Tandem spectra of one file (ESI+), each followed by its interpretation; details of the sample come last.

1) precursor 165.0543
strong (>30%): 147.0441 [C9H7O2+ (loss of H2O)]
medium (5-30%): 91.0549 [C7H7+ (loss of C2H2O3)] 84.9607 119.0505 148.0450 136.0953 121.0655 158.9693 165.0518 147.1020
weak (<5%): 95.0512 119.0329
ID: Ion formula C9H9O3+; adduct and structure open. Confidence 1.00. tR 2.5 min.

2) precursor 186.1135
strong (>30%): 186.1125 [C9H16NO3+ precursor] 126.0908 [C7H12NO+ (loss of C2H4O2)]
medium (5-30%): 170.1163 83.0805 98.0961 [C6H12N+ (loss of C3H4O3)] 127.0891 110.0981 146.0511 162.0273 140.1059 [C8H14NO+ (loss of CH2O2)]
weak (<5%): 156.1011 [C8H14NO2+ (loss of CH2O)]
ID: Ion C9H16NO3+, likely [M+H]+ of C9H15NO3; structure open. Confidence 0.91. tR 2.5 min.

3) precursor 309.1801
strong (>30%): 291.1687 [C16H23N2O3+ (loss of H2O)] 164.0698 [C9H10NO2+ (loss of C7H15NO2)] 126.0899 [C7H12NO+ (loss of C9H13NO3)] 83.0859 [C6H11+] 166.0871 138.0917 [C8H12NO+ (loss of C8H13NO3)]
medium (5-30%): 152.0714 136.0749 [C8H10NO+ (loss of C8H15NO3)] 127.0958 263.1732 [C15H23N2O2+ (loss of CH2O2)] 292.1694 106.0644 [C7H8N+] 288.1468 139.0944 293.1773 307.1735 172.1115 [C12H14N+ (loss of C4H11NO4)] 139.0732 148.1109 [C10H14N+ (loss of C6H11NO4)] 160.9931 189.0699 269.1203 307.1144 189.0844 148.0668 212.1592 210.0930 84.0882 181.0948 218.1523 [C14H20NO+ (loss of C2H5NO3)] 171.1120 [C8H15N2O2+ (loss of C8H10O2)] 205.0742 221.0797 [C12H13O4+ (loss of C4H12N2)] 110.0992 122.0598 [C7H8NO+ (loss of C9H17NO3)] 123.0902 [C7H11N2+ (loss of C9H14O4)]
ID: Ion formula C16H25N2O4+; adduct and structure open. Confidence 0.94. tR 2.6 min.

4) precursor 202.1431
strong (>30%): 132.1013 [C6H14NO2+ (loss of C4H6O)] 86.0960 [C5H12N+ (loss of C5H8O3)] 156.1379 [C9H18NO+ (loss of CH2O2)]
medium (5-30%): 202.1435 [C10H20NO3+ precursor] 184.1348
ID: Ion C10H20NO3+, likely [M+H]+ of C10H19NO3; structure open. Confidence 0.83. tR 2.8 min.
Chance of each structure for C10H19NO3 [M+H]+: 3-methyl-2-(2-methylpropanoylamino)pentanoic acid, CCC(C)C(NC(=O)C(C)C)C(=O)O (6%) | C4:0 N-Acyl Leucine, CCCC(=O)NC(CC(C)C)C(=O)O (4%) | none of these (90%)

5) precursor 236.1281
strong (>30%): 120.0803 [C8H10N+ (loss of C5H8O3)] 166.0852 [C9H12NO2+ (loss of C4H6O)]
medium (5-30%): 105.0689 [C8H9+ (loss of C5H9NO3)] 167.0898 103.0520 236.1243 190.1228 [C12H16NO+ (loss of CH2O2)] 91.0541 [C7H7+ (loss of C6H11NO3)] 104.0564 132.1016 81.0673
weak (<5%): 107.0556 121.0821 131.0443 122.0841 154.0786 104.0711
ID: Formula C13H17NO3, ion [M+H]+. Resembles Phe-C4:0 (CCCC(=O)NC(Cc1ccccc1)C(=O)O) but not peak for peak; possibly an isomer. tR 2.9 min.

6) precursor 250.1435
strong (>30%): 204.1379 [C13H18NO+ (loss of CH2O2)] 250.1414 [C14H20NO3+ precursor] 118.0852 [C5H12NO2+ (loss of C9H8O)] 205.1425
medium (5-30%): 166.0860 [C9H12NO2+ (loss of C5H8O)] 105.0722 233.1325 120.0803 [C8H10N+ (loss of C6H10O3)] 212.1184 91.0553 232.1315 [C14H18NO2+ (loss of H2O)] 237.1077 123.0802 [C8H11O+ (loss of C6H9NO2)] 93.0706 [C7H9+ (loss of C7H11NO3)] 152.0602 235.1414 226.0187 85.0705 180.1034 233.1542 87.0452 134.0694 133.0655 193.1217 [C12H17O2+ (loss of C2H3NO)] 231.0437 210.0616 242.1879 147.1211 166.0035 227.9897 191.1027 103.0450 200.1066 [C13H14NO+ (loss of CH6O2)] 225.0435 188.9980 206.1492
ID: Ion formula C14H20NO3+; adduct and structure open. Confidence 0.98. tR 3.0 min.

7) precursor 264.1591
strong (>30%): 218.1545 [C14H20NO+ (loss of CH2O2)] 86.0960 [C5H12N+ (loss of C10H10O3)] 132.1008 [C6H14NO2+ (loss of C9H8O)] 264.1582 [C15H22NO3+ precursor] 105.0699 [C8H9+ (loss of C7H13NO3)]
medium (5-30%): 246.1487 [C15H20NO2+ (loss of H2O)] 219.1567 133.0631 106.0711 133.1027
weak (<5%): 91.0563 79.0551 232.1210
ID: Ion C15H22NO3+, likely [M+H]+ of C15H21NO3; structure open. Confidence 0.94. tR 3.2 min.

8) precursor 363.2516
strong (>30%): 345.2409 [C22H33O3+ (loss of H2O)] 363.2506 [C22H35O4+ precursor] 317.2451 [C21H33O2+ (loss of CH2O2)] 327.2318 [C22H31O2+ (loss of 2 H2O)]
medium (5-30%): 299.2371 [C21H31O+ (loss of CH2O2 + H2O)] 281.2261 [C21H29+ (loss of CH6O4)] 346.2448 300.2438 [C21H32O+•] 253.1903 173.1285 318.2465 282.2312
weak (<5%): 328.2311 133.1022 347.2450
ID: Ion C22H35O4+, likely [M+H]+ of C22H34O4; structure open. Confidence 0.92. tR 3.3 min.

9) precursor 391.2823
strong (>30%): 327.2668 [C23H35O+ (loss of CH2O2 + H2O)] 373.2711 [C24H37O3+ (loss of H2O)] 355.2630 [C24H35O2+ (loss of 2 H2O)]
medium (5-30%): 371.2567 328.2692 374.2784 [C24H38O3+•] 107.0851 [C8H11+] 215.1752 353.2487 356.2643 354.2494 201.1598 319.2363 389.2657 261.1862 227.1838 159.1178 233.1891 [C16H25O+ (loss of C8H14O3)] 247.1703 372.2541 229.1881 376.1891 338.2048 135.1124 157.0976 160.1284 215.1471 311.2321 121.1043 144.0915 176.1309 189.0866 325.2156 [C22H29O2+ (loss of C2H10O2)] 337.2364 [C20H33O4+ (loss of C4H6)] 121.0629 151.0411
ID: Ion formula C24H39O4+; adduct and structure open. Confidence 0.95. tR 3.6 min.

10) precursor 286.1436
strong (>30%): 286.1437 [C17H20NO3+ precursor] 201.0544 [C12H9O3+ (loss of C5H11N)]
medium (5-30%): 202.0603 115.0529 [C9H7+ (loss of C8H13NO3)] 135.0453
weak (<5%): 171.0419 131.0478 [C9H7O+ (loss of C8H13NO2)] 86.0950 143.0481 [C10H7O+ (loss of C7H13NO2)] 161.0715 253.1442 112.0738
ID: Ion formula C17H20NO3+; adduct and structure open. Confidence 1.00. tR 3.8 min.

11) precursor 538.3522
strong (>30%): 538.3531 [C33H48NO5+ precursor] 309.2582 [C23H33+] 355.2629 [C24H35O2+ (loss of C9H13NO3)] 120.0808 [C8H10N+]
medium (5-30%): 373.2719 [C24H37O3+ (loss of C9H11NO2)] 166.0872 520.3395 [C33H46NO4+ (loss of H2O)] 356.2658 521.3428 337.2525 [C24H33O+] 374.2822 [C27H36N+ (loss of C6H12O5)] 310.2599 147.0995 504.3507 213.1590 215.1852 492.3499 227.1810 225.1616 [C17H21+] 107.0830 109.0989 168.0859 [C5H14NO5+] 145.0990 311.2473 385.1323 161.1297 151.0742 [C9H11O2+] 209.1339 338.2572 123.0493 273.1856 [C18H25O2+] 412.2051 133.1045 249.1508 211.1470 [C16H19+] 271.2130
ID: Ion C33H48NO5+, likely [M+H]+ of C33H47NO5; structure open. Confidence 0.92. tR 4.2 min.
Chance of each structure for C33H47NO5 [M+H]+: CC(CCC(=O)NC(Cc1ccccc1)C(=O)O)C1CCC2C3CCC4CC(O)CCC4(C)C3CC(=O)C12C (in silico) (20%) | none of these (80%)

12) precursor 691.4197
strong (>30%): 357.2032
medium (5-30%): 257.1497 [C15H22NaO2+] 358.2057
ID: Ion formula C40H60NaO8+; adduct and structure open. Confidence 0.98. tR 4.7 min.

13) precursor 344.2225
strong (>30%): 344.2213 [C21H30NO3+ precursor] 135.0436 [C8H7O2+]
medium (5-30%): 112.0699 131.0379 86.0964 [C5H12N+] 97.0977 123.1156 [C9H15+] 159.0450 107.0478 [C7H7O+] 84.0836 157.0970 177.0925
weak (<5%): 297.1502 136.0430 259.1308 [C16H19O3+ (loss of C5H11N)] 148.1105 161.0573 163.0712 337.2058 281.1034 303.1178 137.0942
ID: Ion formula C21H30NO3+; adduct and structure open. Confidence 0.95. tR 5.1 min.

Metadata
Organism or sample type: Homo sapiens
MS platform: maXis
Sample: clinical group: healthy; method: reverse phase C18, ESI positive, maXis II; material: feces; extract: methanol-water (1:1)
Title: twin study
